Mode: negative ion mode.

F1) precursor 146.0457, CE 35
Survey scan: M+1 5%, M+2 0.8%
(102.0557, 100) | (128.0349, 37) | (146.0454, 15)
The ion is C5H8NO4-. Estimated probability 1.00. RT 6.1 min.
Fragment ions: 102.0557 C4H8NO2- (loss of CO2); 128.0349 C5H6NO3- (loss of H2O); 146.0454 precursor

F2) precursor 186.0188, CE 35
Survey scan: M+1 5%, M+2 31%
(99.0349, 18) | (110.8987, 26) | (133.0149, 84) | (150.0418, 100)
The ion is C5H5ClN5O-. Estimated probability 0.98. RT 3.9 min.
Ranked candidates for C5H5N5O [M+Cl]-: guanine, Nc1nc(O)c2[nH]cnc2n1 0.35; not listed 0.65
Fragment ions: 150.0418 C5H4N5O- (loss of HCl)

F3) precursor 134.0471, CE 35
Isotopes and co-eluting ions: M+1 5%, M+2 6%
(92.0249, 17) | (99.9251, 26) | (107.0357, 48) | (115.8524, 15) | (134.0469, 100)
Likely formula C5H5N5 ([M-H]-, ion C5H4N5-). Estimated probability 0.98. RT 4.5 min.
Ranked candidates for C5H5N5 [M-H]-: Adenine, Nc1nc[nH]c2ncnc1-2 0.32; not listed 0.68
Fragment ions: 92.0249 C4H2N3- (loss of CH2N2); 107.0357 C4H3N4- (loss of HCN); 134.0469 precursor

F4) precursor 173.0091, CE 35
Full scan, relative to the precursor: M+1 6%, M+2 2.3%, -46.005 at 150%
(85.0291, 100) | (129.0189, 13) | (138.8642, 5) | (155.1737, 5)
The ion is C6H5O6-. Class: Carboxylic acids and derivatives. Estimated probability 1.00. RT 5.5 min.
Fragment ions: 85.0291 C4H5O2- (loss of C2O4); 129.0189 C5H5O4- (loss of CO2)

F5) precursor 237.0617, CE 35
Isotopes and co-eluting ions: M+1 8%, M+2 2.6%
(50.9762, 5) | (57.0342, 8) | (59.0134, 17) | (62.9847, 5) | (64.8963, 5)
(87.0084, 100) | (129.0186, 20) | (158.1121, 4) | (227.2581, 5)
The ion is C8H13O8-. Estimated probability 1.00. RT 5.7 min.
Fragment ions: 57.0342 C3H5O- (loss of C5H8O7); 59.0134 C2H3O2- (loss of C6H10O6); 87.0084 C3H3O3- (loss of C5H10O5); 129.0186 C5H5O4- (loss of C3H8O4)

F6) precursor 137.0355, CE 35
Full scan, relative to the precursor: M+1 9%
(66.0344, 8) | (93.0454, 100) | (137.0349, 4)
Likely formula C6H6N2O2 ([M-H]-, ion C6H5N2O2-). Estimated probability 0.94. RT 4.1 min.
Ranked candidates for C6H6N2O2 [M-H]-: 2-aminonicotinic acid, Nc1ncccc1C(=O)O 0.25; Urocanic acid, O=C(O)C=Cc1cnc[nH]1 0.07; 6-aminonicotinic acid, Nc1ccc(C(=O)O)cn1 0.06; not listed 0.62
Fragment ions: 66.0344 C4H4N- (loss of C2HNO2); 93.0454 C5H5N2- (loss of CO2); 137.0349 precursor

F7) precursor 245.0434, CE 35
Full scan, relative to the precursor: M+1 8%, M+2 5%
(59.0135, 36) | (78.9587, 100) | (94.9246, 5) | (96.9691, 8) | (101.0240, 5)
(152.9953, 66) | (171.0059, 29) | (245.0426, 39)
The ion is C6H14O8P-. Estimated probability 0.97. RT 5.3 min.
Fragment ions: 59.0135 C2H3O2- (loss of C4H11O6P); 78.9587 O3P- (loss of C6H14O5); 96.9691 H2O4P- (loss of C6H12O4); 101.0240 C4H5O3- (loss of C2H9O5P); 152.9953 C3H6O5P- (loss of C3H8O3); 171.0059 C3H8O6P- (loss of C3H6O2); 245.0426 precursor

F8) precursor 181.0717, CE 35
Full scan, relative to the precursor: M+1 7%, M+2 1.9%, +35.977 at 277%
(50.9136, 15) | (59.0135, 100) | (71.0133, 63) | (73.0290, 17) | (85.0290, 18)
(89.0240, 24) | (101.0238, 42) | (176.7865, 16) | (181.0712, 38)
Tentative: Mannitol (C6H14O6, [M-H]-), OCC(O)C(O)C(O)C(O)CO, or a close isomer. Regioisomers cannot be ruled out by MS2. Compound class: Organic oxygen compounds > Organooxygen compounds. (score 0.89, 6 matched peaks). RT 5.4 min.
Fragment ions: 59.0135 C2H3O2- (loss of C4H10O4); 71.0133 C3H3O2- (loss of C3H10O4); 73.0290 C3H5O2- (loss of C3H8O4); 85.0290 C4H5O2- (loss of C2H8O4); 89.0240 C3H5O3- (loss of C3H8O3); 101.0238 C4H5O3- (loss of C2H8O3); 181.0712 precursor

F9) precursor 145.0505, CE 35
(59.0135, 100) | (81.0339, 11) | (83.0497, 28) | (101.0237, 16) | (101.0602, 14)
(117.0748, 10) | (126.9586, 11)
The ion is C6H9O4-. Estimated probability 1.00. RT 5.6 min.
Fragment ions: 59.0135 C2H3O2- (loss of C4H6O2); 81.0339 C5H5O- (loss of CH2O2 + H2O); 83.0497 C5H7O- (loss of CH2O3); 101.0237 C4H5O3- (loss of C2H4O); 101.0602 C5H9O2- (loss of CO2)

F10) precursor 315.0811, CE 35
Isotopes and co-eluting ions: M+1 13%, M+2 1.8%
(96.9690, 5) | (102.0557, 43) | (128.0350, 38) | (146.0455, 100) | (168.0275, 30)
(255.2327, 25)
The ion is C10H16N2NaO8-. Another ion of the same compound would help confirm this. Estimated probability 0.97. RT 6.1 min.
Fragment ions: 102.0557 C4H8NO2-; 128.0350 C5H6NO3- (loss of C5H10NNaO5); 146.0455 C5H8NO4- (loss of C5H8NNaO4); 168.0275 C5H7NNaO4- (loss of C5H9NO4)

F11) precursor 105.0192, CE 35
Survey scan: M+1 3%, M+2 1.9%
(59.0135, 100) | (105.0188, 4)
The ion is C3H5O4-. Estimated probability 0.95. RT 4.4 min.
Fragment ions: 59.0135 C2H3O2- (loss of CH2O2); 105.0188 precursor

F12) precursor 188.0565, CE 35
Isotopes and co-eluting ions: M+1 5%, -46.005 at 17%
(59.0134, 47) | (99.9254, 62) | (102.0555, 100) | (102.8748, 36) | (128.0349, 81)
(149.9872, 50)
The ion is C7H10NO5-. Class: Carboxylic acids and derivatives. Estimated probability 1.00. RT 5.9 min.
Fragment ions: 59.0134 C2H3O2- (loss of C5H7NO3); 102.0555 C4H8NO2- (loss of C3H2O3); 128.0349 C5H6NO3- (loss of C2H4O2)

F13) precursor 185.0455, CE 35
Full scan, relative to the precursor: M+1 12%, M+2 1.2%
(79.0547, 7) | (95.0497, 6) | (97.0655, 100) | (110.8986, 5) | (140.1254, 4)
Likely formula C8H10O5 ([M-H]-, ion C8H9O5-). Estimated probability 0.96. RT 5.5 min.
Ranked candidates for C8H10O5 [M-H]-: 3-(2-hydroxy-4-methyl-5-oxo-2H-furan-3-yl)propanoic acid, CC1=C(CCC(=O)O)C(O)OC1=O 0.10; not listed 0.90
Fragment ions: 79.0547 C6H7- (loss of C2H2O5); 95.0497 C6H7O- (loss of C2H2O4); 97.0655 C6H9O- (loss of C2O4)

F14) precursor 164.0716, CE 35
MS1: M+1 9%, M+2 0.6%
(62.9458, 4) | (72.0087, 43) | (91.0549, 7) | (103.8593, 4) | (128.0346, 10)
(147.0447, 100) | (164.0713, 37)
[M-H]- of C9H11NO2: Phenylalanine, NC(Cc1ccccc1)C(=O)O. Estimated probability 0.96. RT 4.6 min.
Ranked candidates for C9H11NO2 [M-H]-: Phenylalanine, NC(Cc1ccccc1)C(=O)O 0.96; not listed 0.04
Fragment ions: 72.0087 C2H2NO2- (loss of C7H8); 91.0549 C7H7- (loss of C2H3NO2); 147.0447 C9H7O2- (loss of NH3); 164.0713 precursor

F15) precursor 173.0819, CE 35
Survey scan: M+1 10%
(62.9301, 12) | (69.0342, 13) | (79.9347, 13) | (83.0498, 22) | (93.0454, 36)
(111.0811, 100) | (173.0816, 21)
Likely formula C8H14O4 ([M-H]-, ion C8H13O4-). Estimated probability 0.97. RT 4.1 min.
Ranked candidates for C8H14O4 [M-H]-: Suberic acid, O=C(O)CCCCCCC(=O)O 0.29; not listed 0.71
Fragment ions: 69.0342 C4H5O- (loss of C4H8O3); 83.0498 C5H7O- (loss of C3H6O3); 111.0811 C7H11O- (loss of CH2O3); 173.0816 precursor

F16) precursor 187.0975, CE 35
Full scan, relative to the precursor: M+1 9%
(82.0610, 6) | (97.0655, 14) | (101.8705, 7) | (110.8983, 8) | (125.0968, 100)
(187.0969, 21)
Likely formula C9H16O4 ([M-H]-, ion C9H15O4-). Estimated probability 0.97. RT 3.8 min.
Ranked candidates for C9H16O4 [M-H]-: Azelaic acid, O=C(O)CCCCCCCC(=O)O 0.32; not listed 0.68
Fragment ions: 97.0655 C6H9O- (loss of C3H6O3); 125.0968 C8H13O- (loss of CH2O3); 187.0969 precursor

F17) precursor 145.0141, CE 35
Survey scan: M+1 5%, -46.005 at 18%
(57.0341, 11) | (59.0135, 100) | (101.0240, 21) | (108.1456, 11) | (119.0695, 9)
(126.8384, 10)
The ion is C5H5O5-. Estimated probability 0.98. RT 5.7 min.
Fragment ions: 57.0341 C3H5O- (loss of C2O4); 59.0135 C2H3O2- (loss of C3H2O3); 101.0240 C4H5O3- (loss of CO2)

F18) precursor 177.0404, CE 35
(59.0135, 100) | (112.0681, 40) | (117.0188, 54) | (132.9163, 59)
The ion is C6H9O6-. Estimated probability 0.99. RT 5.3 min.
Fragment ions: 59.0135 C2H3O2- (loss of C4H6O4); 117.0188 C4H5O4- (loss of C2H4O2)

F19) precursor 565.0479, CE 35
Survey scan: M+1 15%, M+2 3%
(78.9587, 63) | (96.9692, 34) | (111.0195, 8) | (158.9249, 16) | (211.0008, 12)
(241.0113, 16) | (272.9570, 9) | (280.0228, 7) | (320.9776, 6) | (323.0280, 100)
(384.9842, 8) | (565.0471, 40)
[M-H]-, C15H24N2O17P2, O=c1nc(O)ccn1C1OC(COP(=O)(O)OP(=O)(O)OC2OC(CO)C(O)C(O)C2O)C(O)C1O, Uridine diphosphate glucose [level 2] No standard was run, so an isomer is possible. Compound class: Nucleosides, nucleotides, and analogues / Pyrimidine nucleotides. RT 6.1 min.
Fragment ions: 78.9587 O3P-; 96.9692 H2O4P-; 111.0195 C4H3N2O2-; 211.0008 C5H8O7P-; 241.0113 C6H10O8P-; 280.0228 C8H11NO8P-; 320.9776 C6H11O11P2-; 323.0280 C9H12N2O9P-; 565.0471 precursor

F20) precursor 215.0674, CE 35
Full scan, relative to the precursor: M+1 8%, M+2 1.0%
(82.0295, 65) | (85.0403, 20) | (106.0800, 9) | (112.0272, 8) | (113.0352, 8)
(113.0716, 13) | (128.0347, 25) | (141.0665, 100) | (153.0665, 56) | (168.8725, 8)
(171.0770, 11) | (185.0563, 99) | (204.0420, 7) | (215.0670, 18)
The ion is C8H11N2O5-. Class: Carboxylic acids and derivatives. Estimated probability 1.00. RT 4.2 min.
Fragment ions: 82.0295 C4H4NO- (loss of C4H7NO4); 85.0403 C3H5N2O- (loss of C5H6O4); 113.0352 C4H5N2O2- (loss of C4H6O3); 113.0716 C5H9N2O- (loss of C3H2O4); 128.0347 C5H6NO3- (loss of C3H5NO2); 141.0665 C6H9N2O2- (loss of C2H2O3); 153.0665 C7H9N2O2- (loss of CH2O3); 171.0770 C7H11N2O3- (loss of CO2); 185.0563 C7H9N2O4- (loss of CH2O); 215.0670 precursor

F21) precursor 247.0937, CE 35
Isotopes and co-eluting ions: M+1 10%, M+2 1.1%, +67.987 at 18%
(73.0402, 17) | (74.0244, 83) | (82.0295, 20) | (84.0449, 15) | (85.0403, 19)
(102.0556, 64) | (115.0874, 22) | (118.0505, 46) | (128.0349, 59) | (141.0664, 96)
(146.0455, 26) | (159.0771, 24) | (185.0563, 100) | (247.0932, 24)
Likely formula C9H16N2O6 ([M-H]-, ion C9H15N2O6-). Class: Carboxylic acids and derivatives. Estimated probability 0.99. RT 6.1 min.
Ranked candidates for C9H16N2O6 [M-H]-: Thr-Glu, CC(O)C(N)C(=O)NC(CCC(=O)O)C(=O)O 0.18; Glu-Thr, CC(O)C(NC(=O)C(N)CCC(=O)O)C(=O)O 0.12; not listed 0.70
Fragment ions: 73.0402 C2H5N2O- (loss of C7H10O5); 74.0244 C2H4NO2- (loss of C7H11NO4); 82.0295 C4H4NO- (loss of C5H11NO5); 84.0449 C4H6NO- (loss of C5H9NO5); 85.0403 C3H5N2O- (loss of C6H10O5); 102.0556 C4H8NO2- (loss of C5H7NO4); 115.0874 C5H11N2O- (loss of C4H4O5); 118.0505 C4H8NO3- (loss of C5H7NO3); 128.0349 C5H6NO3- (loss of C4H9NO3); 141.0664 C6H9N2O2- (loss of C3H6O4); 146.0455 C5H8NO4- (loss of C4H7NO2); 159.0771 C6H11N2O3- (loss of C3H4O3); 185.0563 C7H9N2O4- (loss of C2H6O2); 247.0932 precursor

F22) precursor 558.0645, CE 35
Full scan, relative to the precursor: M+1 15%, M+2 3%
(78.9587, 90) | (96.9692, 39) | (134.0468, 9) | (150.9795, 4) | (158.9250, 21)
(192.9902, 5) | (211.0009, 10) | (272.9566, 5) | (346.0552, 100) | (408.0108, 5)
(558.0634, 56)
Putatively Adenosine 5'-diphosphoribose (C15H23N5O14P2, [M-H]-): Nc1ncnc2c1ncn2C1OC(COP(=O)(O)OP(=O)(O)OCC2OC(O)C(O)C2O)C(O)C1O Could also be Nc1ncnc2c1ncn2C1OC(COP(=O)(O)OP(=O)(O)OCC(O)C(O)C(O)C=O)C(O)C1O. Class: Nucleosides, nucleotides, and analogues / Purine nucleotides. RT 6.1 min.
Fragment ions: 78.9587 O3P-; 96.9692 H2O4P-; 134.0468 C5H4N5-; 150.9795 C3H4O5P-; 192.9902 C5H6O6P-; 211.0009 C5H8O7P-; 346.0552 C10H13N5O7P-; 408.0108 C10H12N5O9P2- (loss of C5H10O5); 558.0634 precursor

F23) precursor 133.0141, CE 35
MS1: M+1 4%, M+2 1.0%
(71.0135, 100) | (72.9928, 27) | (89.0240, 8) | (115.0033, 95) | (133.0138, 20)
The ion is C4H5O5-. Class: Hydroxy acids and derivatives. Estimated probability 1.00. RT 6.1 min.
Fragment ions: 71.0135 C3H3O2- (loss of CH2O3); 72.9928 C2HO3- (loss of C2H4O2); 89.0240 C3H5O3- (loss of CO2); 115.0033 C4H3O4- (loss of H2O); 133.0138 precursor

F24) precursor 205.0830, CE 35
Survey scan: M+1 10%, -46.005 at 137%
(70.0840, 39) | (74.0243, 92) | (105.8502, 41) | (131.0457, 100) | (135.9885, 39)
The ion is C7H13N2O5-. Class: Carboxylic acids and derivatives. Estimated probability 0.91. RT 5.9 min.
Fragment ions: 74.0243 C2H4NO2- (loss of C5H9NO3); 131.0457 C4H7N2O3- (loss of C3H6O2)

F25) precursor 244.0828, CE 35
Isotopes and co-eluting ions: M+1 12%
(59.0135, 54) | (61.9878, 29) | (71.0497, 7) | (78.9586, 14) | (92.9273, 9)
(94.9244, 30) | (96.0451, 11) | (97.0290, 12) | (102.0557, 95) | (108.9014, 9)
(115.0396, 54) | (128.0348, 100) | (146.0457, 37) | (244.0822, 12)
The ion is C10H14NO6-. Class: Carboxylic acids and derivatives. Estimated probability 1.00. RT 5.5 min.
Fragment ions: 59.0135 C2H3O2- (loss of C8H11NO4); 71.0497 C4H7O- (loss of C6H7NO5); 96.0451 C5H6NO- (loss of C5H8O5); 97.0290 C5H5O2- (loss of C5H9NO4); 102.0557 C4H8NO2- (loss of C6H6O4); 115.0396 C5H7O3- (loss of C5H7NO3); 128.0348 C5H6NO3- (loss of C5H8O3); 146.0457 C5H8NO4- (loss of C5H6O2); 244.0822 precursor

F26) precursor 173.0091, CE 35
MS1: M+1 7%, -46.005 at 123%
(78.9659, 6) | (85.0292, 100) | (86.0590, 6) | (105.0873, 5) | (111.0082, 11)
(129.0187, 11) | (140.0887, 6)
The ion is C6H5O6-. Class: Carboxylic acids and derivatives. Estimated probability 1.00. RT 5.0 min.
Fragment ions: 85.0292 C4H5O2- (loss of C2O4); 111.0082 C5H3O3- (loss of CH2O3); 129.0187 C5H5O4- (loss of CO2)

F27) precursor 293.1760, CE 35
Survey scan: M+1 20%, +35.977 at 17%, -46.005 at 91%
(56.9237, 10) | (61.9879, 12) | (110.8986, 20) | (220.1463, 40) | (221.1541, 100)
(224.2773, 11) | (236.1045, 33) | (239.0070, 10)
The ion is C17H25O4-. Estimated probability 1.00. RT 3.7 min.
Fragment ions: 220.1463 C14H20O2-•; 221.1541 C14H21O2- (loss of C3H4O2); 236.1045 C13H16O4-•

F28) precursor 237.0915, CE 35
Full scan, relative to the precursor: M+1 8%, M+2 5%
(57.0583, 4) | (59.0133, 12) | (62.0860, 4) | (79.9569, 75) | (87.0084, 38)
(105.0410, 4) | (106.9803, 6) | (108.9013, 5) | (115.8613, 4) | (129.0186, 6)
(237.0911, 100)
The ion is C8H17N2O4S-. Estimated probability 0.96. RT 5.5 min.
Fragment ions: 59.0133 C2H3O2- (loss of C6H14N2O2S); 87.0084 C3H3O3- (loss of C5H14N2OS); 106.9803 C2H3O3S- (loss of C6H14N2O); 129.0186 C5H5O4- (loss of C3H12N2S); 237.0911 precursor

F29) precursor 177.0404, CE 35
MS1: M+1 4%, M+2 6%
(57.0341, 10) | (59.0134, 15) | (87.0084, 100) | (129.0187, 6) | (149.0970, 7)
Likely formula C6H10O6 ([M-H]-, ion C6H9O6-). Estimated probability 0.76. RT 4.2 min.
Ranked candidates for C6H10O6 [M-H]-: Glucosone, O=CC(=O)C(O)C(O)C(O)CO 0.18; 2,3,4-trihydroxy-5-(hydroxymethyl)oxolane-2-carbaldehyde, O=CC1(O)OC(CO)C(O)C1O 0.06; 2,4-dihydroxy-5-(hydroxymethyl)oxolane-2-carboxylic acid, O=C(O)C1(O)CC(O)C(CO)O1 0.05; [(2R,3S,4R)-3,4,5-trihydroxy-1-oxopentan-2-yl] formate, O=COC(C=O)C(O)C(O)CO 0.05; 2-keto-3-deoxy-d-gluconic acid, O=C(O)C(=O)CC(O)C(O)CO 0.04; not listed 0.62
Fragment ions: 57.0341 C3H5O- (loss of C3H4O5); 59.0134 C2H3O2- (loss of C4H6O4); 87.0084 C3H3O3- (loss of C3H6O3); 129.0187 C5H5O4- (loss of CH4O2)

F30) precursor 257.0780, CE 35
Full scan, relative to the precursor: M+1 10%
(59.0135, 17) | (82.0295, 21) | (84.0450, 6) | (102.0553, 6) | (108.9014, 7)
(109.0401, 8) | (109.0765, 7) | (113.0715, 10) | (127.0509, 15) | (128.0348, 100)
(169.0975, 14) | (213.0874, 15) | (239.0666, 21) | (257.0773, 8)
The ion is C10H13N2O6-. Class: Carboxylic acids and derivatives. Estimated probability 1.00. RT 5.9 min.
Fragment ions: 59.0135 C2H3O2- (loss of C8H10N2O4); 82.0295 C4H4NO- (loss of C6H9NO5); 84.0450 C4H6NO- (loss of C6H7NO5); 102.0553 C4H8NO2- (loss of C6H5NO4); 109.0401 C5H5N2O- (loss of C5H8O5); 109.0765 C6H9N2- (loss of C4H4O6); 113.0715 C5H9N2O- (loss of C5H4O5); 127.0509 C5H7N2O2- (loss of C5H6O4); 128.0348 C5H6NO3- (loss of C5H7NO3); 169.0975 C8H13N2O2- (loss of C2O4); 213.0874 C9H13N2O4- (loss of CO2); 239.0666 C10H11N2O5- (loss of H2O); 257.0773 precursor

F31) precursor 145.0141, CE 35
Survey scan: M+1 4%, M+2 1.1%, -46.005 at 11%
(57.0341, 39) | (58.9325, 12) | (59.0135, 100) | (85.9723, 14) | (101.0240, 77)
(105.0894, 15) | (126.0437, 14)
The ion is C5H5O5-. Estimated probability 0.99. RT 5.2 min.
Fragment ions: 57.0341 C3H5O- (loss of C2O4); 59.0135 C2H3O2- (loss of C3H2O3); 101.0240 C4H5O3- (loss of CO2)

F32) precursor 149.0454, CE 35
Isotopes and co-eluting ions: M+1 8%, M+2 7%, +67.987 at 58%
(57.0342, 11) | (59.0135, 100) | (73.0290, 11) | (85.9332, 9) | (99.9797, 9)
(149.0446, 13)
Likely formula C5H10O5 ([M-H]-, ion C5H9O5-). Estimated probability 0.96. RT 4.8 min.
Fragment ions: 57.0342 C3H5O- (loss of C2H4O4); 59.0135 C2H3O2- (loss of C3H6O3); 73.0290 C3H5O2- (loss of C2H4O3); 149.0446 precursor

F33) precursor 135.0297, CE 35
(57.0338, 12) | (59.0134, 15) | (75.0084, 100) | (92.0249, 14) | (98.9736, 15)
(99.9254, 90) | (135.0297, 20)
The ion is C4H7O5-. Estimated probability 1.00. RT 4.8 min.
Fragment ions: 57.0338 C3H5O- (loss of CH2O4); 59.0134 C2H3O2- (loss of C2H4O3); 75.0084 C2H3O3- (loss of C2H4O2); 135.0297 precursor

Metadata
Organism: Vibrio cholerae
Instrument: Thermo Fusion Orbitrap
Method: hilic neg
Strain: N16961 background
Material: bacterial cells
Sample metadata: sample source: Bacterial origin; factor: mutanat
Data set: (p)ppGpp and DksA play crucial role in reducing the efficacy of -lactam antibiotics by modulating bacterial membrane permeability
